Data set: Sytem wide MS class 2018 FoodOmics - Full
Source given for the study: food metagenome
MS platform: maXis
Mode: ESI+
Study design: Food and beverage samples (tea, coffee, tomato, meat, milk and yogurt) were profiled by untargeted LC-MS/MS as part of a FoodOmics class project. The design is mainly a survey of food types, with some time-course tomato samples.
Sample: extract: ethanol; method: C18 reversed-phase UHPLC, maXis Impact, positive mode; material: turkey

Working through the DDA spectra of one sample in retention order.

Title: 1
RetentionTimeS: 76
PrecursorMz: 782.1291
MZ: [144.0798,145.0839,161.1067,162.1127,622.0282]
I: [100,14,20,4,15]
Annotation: Unknown.

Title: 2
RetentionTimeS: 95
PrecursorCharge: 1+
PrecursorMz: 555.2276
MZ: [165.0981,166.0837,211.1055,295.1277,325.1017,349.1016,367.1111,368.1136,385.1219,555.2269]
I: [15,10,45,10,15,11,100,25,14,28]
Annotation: C22H36N4NaO11+; most likely C22H36N4O11 as [M+Na]+. No structure assigned. Class: Carboxylic acids and derivatives.
Structure candidates for C22H36N4O11 [M+Na]+, most likely first: CC(=O)NCCCCC(NC(=O)CC(O)(CC(=O)NC(CCCCNC(C)=O)C(=O)O)C(=O)O)C(=O)O (in silico), p=0.20 | something else, p=0.80

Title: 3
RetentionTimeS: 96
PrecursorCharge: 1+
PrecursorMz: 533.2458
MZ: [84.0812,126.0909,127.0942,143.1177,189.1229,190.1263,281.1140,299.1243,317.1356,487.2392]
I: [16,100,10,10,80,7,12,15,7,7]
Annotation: Assigned ions: 281.1140 C18H17O3+, 189.1229 C8H17N2O3+, 126.0909 C7H12NO+, 84.0812 C5H10N+. C22H37N4O11+; most likely C22H36N4O11 as [M+H]+. No structure assigned.
Structure candidates for C22H36N4O11 [M+H]+, most likely first: CC(=O)NCCCCC(NC(=O)CC(O)(CC(=O)NC(CCCCNC(C)=O)C(=O)O)C(=O)O)C(=O)O (in silico), p=0.18 | something else, p=0.82

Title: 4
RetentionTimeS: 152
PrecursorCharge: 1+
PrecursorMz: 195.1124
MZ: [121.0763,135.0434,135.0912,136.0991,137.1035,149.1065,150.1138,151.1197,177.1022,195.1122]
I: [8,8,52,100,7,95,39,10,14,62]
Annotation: Assigned ions: 177.1022 C10H13N2O+, 149.1065 C9H13N2+, 135.0912 C8H11N2+, 135.0434 C8H7O2+, 121.0763 C7H9N2+. C10H15N2O2+; most likely C10H14N2O2 as [M+H]+. No structure assigned. Class: Diazines.

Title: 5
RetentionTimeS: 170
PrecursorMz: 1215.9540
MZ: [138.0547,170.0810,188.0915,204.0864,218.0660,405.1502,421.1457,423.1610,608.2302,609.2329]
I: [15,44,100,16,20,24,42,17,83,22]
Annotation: No confident match or formula.

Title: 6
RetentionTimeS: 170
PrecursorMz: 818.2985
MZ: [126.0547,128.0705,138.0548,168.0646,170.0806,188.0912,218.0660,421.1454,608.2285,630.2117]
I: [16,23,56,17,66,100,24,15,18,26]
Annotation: Unassigned.

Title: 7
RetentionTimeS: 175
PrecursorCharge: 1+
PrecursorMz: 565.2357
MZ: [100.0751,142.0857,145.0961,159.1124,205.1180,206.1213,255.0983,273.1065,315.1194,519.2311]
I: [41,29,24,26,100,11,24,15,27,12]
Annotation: Aerobactin, C22H36N4O13, [M+H]+, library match (level 2). SMILES CC(=O)N(O)CCCCC(NC(=O)CC(O)(CC(=O)NC(CCCCN(O)C(C)=O)C(=O)O)C(=O)O)C(=O)O

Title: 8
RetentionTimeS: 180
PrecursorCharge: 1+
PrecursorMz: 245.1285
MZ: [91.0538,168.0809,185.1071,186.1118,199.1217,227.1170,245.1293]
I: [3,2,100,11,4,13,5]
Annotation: C14H17N2O2+; most likely C14H16N2O2 as [M+H]+. No structure assigned.

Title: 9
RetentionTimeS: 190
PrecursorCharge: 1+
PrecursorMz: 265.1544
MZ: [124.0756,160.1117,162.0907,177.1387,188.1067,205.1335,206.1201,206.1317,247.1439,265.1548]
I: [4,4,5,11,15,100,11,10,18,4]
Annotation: Ion formula C14H21N2O3+; adduct and structure open.

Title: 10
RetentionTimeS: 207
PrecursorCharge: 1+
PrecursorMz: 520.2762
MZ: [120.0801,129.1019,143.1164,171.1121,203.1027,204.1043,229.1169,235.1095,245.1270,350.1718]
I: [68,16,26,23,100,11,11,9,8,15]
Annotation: C25H38N5O7+; most likely C25H37N5O7 as [M+H]+. No structure assigned. Class: Polypeptides.

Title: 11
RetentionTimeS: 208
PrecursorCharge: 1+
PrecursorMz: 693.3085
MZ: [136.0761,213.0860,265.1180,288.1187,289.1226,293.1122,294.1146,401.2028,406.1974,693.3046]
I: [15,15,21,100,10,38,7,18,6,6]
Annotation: C31H45N6O12+; most likely C31H44N6O12 as [M+H]+. No structure assigned.

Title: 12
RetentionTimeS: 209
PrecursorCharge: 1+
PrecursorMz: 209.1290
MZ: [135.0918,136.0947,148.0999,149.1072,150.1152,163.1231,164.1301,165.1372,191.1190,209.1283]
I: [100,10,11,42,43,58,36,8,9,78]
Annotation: Peaks explained: 165.1372 C10H17N2+, 163.1231 C10H15N2+, 149.1072 C9H13N2+, 135.0918 C8H11N2+. Ion formula C11H17N2O2+; adduct and structure open.

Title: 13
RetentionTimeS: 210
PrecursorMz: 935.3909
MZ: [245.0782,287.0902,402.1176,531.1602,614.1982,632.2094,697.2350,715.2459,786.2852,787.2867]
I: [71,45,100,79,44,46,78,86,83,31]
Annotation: No confident match or formula.

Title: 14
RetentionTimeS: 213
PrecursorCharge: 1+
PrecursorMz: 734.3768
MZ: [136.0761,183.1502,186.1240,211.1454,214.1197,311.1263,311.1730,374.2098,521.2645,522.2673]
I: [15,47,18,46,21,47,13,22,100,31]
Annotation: C34H52N7O11+; most likely C34H51N7O11 as [M+H]+. No structure assigned.

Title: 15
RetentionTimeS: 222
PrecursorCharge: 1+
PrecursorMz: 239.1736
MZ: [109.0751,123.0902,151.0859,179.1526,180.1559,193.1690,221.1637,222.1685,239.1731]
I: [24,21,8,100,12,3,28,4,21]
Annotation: C13H23N2O2+; most likely C13H22N2O2 as [M+H]+. No structure assigned.

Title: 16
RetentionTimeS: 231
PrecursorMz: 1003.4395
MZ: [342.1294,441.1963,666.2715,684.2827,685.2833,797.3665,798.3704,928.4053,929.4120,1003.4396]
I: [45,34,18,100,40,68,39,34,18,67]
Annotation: Unassigned.

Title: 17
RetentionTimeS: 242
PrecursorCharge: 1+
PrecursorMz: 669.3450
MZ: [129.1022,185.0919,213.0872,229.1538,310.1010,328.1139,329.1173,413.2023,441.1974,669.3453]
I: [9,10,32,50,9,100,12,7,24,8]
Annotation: C30H49N6O11+; most likely C30H48N6O11 as [M+H]+. No structure assigned.

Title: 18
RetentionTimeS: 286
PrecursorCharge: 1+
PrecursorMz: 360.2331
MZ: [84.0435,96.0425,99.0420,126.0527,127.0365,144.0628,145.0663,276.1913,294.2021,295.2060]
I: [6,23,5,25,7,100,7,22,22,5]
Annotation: Main product ions: 294.2021 C17H28NO3+, 144.0628 C6H10NO3+, 126.0527 C6H8NO2+, 96.0425 C5H6NO+. Ion formula C18H34NO6+; adduct and structure open.

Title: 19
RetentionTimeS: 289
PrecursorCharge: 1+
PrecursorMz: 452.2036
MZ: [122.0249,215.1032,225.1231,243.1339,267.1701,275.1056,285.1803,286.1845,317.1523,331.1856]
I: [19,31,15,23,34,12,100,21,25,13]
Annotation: C23H34NO6S+; most likely C23H33NO6S as [M+H]+. No structure assigned. Class: Prenol lipids.

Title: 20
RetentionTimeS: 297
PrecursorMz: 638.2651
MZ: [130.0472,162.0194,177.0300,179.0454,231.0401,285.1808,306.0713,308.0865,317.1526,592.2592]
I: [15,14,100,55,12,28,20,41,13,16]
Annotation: Unknown.
